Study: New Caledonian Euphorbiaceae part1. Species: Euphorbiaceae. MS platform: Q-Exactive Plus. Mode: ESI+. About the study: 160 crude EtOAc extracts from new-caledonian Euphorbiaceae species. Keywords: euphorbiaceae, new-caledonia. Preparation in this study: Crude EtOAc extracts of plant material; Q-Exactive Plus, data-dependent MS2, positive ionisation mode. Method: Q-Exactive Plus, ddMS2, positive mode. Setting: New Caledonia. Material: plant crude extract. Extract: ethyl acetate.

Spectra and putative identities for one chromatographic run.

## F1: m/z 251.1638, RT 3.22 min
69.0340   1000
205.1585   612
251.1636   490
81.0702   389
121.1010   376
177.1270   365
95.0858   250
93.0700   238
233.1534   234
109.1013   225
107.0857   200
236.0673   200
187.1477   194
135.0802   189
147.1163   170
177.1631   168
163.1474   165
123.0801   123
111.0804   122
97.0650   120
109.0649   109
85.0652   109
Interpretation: Level 4: C15H22O3 | [M+H]+.
Fragment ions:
251.1636 C15H23O3+ precursor
233.1534 C15H21O2+ (H2O lost)
205.1585 C14H21O+ (CH2O2 lost)
187.1477 C14H19+ (CH2O2 + H2O lost)
177.1631 C13H21+ (C2H2O3 lost)
177.1270 C12H17O+ (C3H6O2 lost)
163.1474 C12H19+ (C3H4O3 lost)
135.0802 C9H11O+ (C6H12O2 lost)
123.0801 C8H11O+ (C7H12O2 lost)
111.0804 C7H11O+ (C8H12O2 lost)
109.1013 C8H13+ (C7H10O3 lost)
109.0649 C7H9O+ (C8H14O2 lost)
107.0857 C8H11+ (C7H12O3 lost)
97.0650 C6H9O+ (C9H14O2 lost)
95.0858 C7H11+ (C8H12O3 lost)
93.0700 C7H9+ (C8H14O3 lost)
85.0652 C5H9O+ (C10H14O2 lost)
81.0702 C6H9+ (C9H14O3 lost)
69.0340 C4H5O+ (C11H18O2 lost)

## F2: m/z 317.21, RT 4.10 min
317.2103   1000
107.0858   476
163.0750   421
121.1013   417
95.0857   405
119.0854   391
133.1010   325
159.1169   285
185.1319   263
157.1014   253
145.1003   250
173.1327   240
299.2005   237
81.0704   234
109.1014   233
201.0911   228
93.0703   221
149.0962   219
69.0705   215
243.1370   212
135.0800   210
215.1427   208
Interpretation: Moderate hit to 7-ethenyl-1,4a,7-trimethyl-6-oxo-2,3,4,8,8a,9,10,10a-octahydrophenanthrene-1-carboxylic acid, C1C2CCC3C(C)(C(=O)O)CCCC3(C)C2=CC(=O)C1(C)C=C; C20H28O3 as [M+H]+. The formula is firmer than the structure. The spectrum does not separate it from 3,8,12,16-tetramethyl-7,18-dioxatricyclo[13.3.0.06,8]octadeca-2,11,15-trien-17-one (CC1=CCCC2(C)OC2CCC(C)=CC2OC(=O)C(C)=C2CC1). Belongs to Lipids and lipid-like molecules / Prenol lipids.
Fragment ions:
317.2103 C20H29O3+ precursor
215.1427 C15H19O+ (C5H10O2 lost)
173.1327 C13H17+ (C7H12O3 lost)
157.1014 C12H13+ (C8H16O3 lost)
149.0962 C10H13O+ (C10H16O2 lost)
135.0800 C9H11O+ (C11H18O2 lost)
119.0854 C9H11+ (C11H18O3 lost)
109.1014 C8H13+
107.0858 C8H11+
95.0857 C7H11+
93.0703 C7H9+
81.0704 C6H9+
69.0705 C5H9+

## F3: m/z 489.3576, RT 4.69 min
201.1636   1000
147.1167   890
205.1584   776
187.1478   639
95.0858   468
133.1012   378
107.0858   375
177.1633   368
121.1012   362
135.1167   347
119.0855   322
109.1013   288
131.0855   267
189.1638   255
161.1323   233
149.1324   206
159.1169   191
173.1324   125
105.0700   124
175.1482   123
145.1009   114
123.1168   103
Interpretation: C30H48O5, [M+H]+: arjunic acid or an isomer (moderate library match). C1(O)C(O)CC2(C)C(CCC3(C)C2CC=C2C4C(O)C(C)(C)CCC4(C(=O)O)CCC23C)C1(C)C Alternative with the same formula: euscaphic acid (CC1CCC2(C(=O)O)CCC3(C)C(=CCC4C5(C)CC(O)C(O)C(C)(C)C5CCC43C)C2C1(C)O). Class: Prenol lipids.
Fragment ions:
205.1584 C14H21O+
201.1636 C15H21+
189.1638 C14H21+
187.1478 C14H19+
177.1633 C13H21+
175.1482 C13H19+
173.1324 C13H17+
161.1323 C12H17+
149.1324 C11H17+
131.0855 C10H11+
119.0855 C9H11+
109.1013 C8H13+
107.0858 C8H11+
105.0700 C8H9+
95.0858 C7H11+

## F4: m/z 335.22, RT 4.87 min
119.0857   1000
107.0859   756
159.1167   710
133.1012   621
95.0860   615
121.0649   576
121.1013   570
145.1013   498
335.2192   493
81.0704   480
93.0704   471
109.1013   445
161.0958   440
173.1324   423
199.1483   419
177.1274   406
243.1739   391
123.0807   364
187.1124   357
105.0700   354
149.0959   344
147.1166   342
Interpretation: C20H30O4, [M+H]+: 7-hydroxy-1,4a-dimethyl-9-oxo-7-propan-2-yl-2,3,4,4b,5,6,10,10a-octahydrophenanthrene-1-carboxylic acid or an isomer (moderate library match). CC(C)C1(O)C=C2C(=O)CC3C(C)(C(=O)O)CCCC3(C)C2CC1. (Lipids and lipid-like molecules / Prenol lipids).
Fragment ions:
335.2192 C20H31O4+ precursor
199.1483 C15H19+ (C5H12O4 lost)
187.1124 C13H15O+ (C7H16O3 lost)
173.1324 C13H17+ (C7H14O4 lost)
161.0958 C11H13O+ (C9H18O3 lost)
149.0959 C10H13O+ (C10H18O3 lost)
123.0807 C8H11O+
119.0857 C9H11+
109.1013 C8H13+
107.0859 C8H11+
105.0700 C8H9+
95.0860 C7H11+
93.0704 C7H9+
81.0704 C6H9+

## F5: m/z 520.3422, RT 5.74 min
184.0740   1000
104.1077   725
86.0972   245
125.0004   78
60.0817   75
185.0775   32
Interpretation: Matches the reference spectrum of LPC 18:2: C26H50NO7P, ion [M+H]+. Compound class: lysophosphatidylcholine.
Fragment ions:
184.0740 C5H15NO4P+
125.0004 C2H6O4P+
104.1077 C5H14NO+
86.0972 C5H12N+

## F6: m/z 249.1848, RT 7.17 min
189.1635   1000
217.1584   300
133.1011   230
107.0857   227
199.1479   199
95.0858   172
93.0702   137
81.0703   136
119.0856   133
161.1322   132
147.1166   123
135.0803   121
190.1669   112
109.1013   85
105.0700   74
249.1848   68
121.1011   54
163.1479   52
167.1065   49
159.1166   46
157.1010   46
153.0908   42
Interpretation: [M+H-2H2O]+, C16H28O4, COC(=O)C=C(C)CCC1C(C)(O)CCC(O)C1(C)C, Canangalia H [level 2].
Fragment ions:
249.1848 C16H25O2+ precursor
217.1584 C15H21O+ (CH4O lost)
199.1479 C15H19+ (CH6O2 lost)
189.1635 C14H21+ (C2H4O2 lost)
167.1065 C10H15O2+ (C6H10 lost)
161.1322 C12H17+ (C4H8O2 lost)
153.0908 C9H13O2+ (C7H12 lost)
119.0856 C9H11+ (C7H14O2 lost)
109.1013 C8H13+ (C8H12O2 lost)
107.0857 C8H11+ (C8H14O2 lost)
105.0700 C8H9+ (C8H16O2 lost)
95.0858 C7H11+ (C9H14O2 lost)
93.0702 C7H9+ (C9H16O2 lost)
81.0703 C6H9+ (C10H16O2 lost)
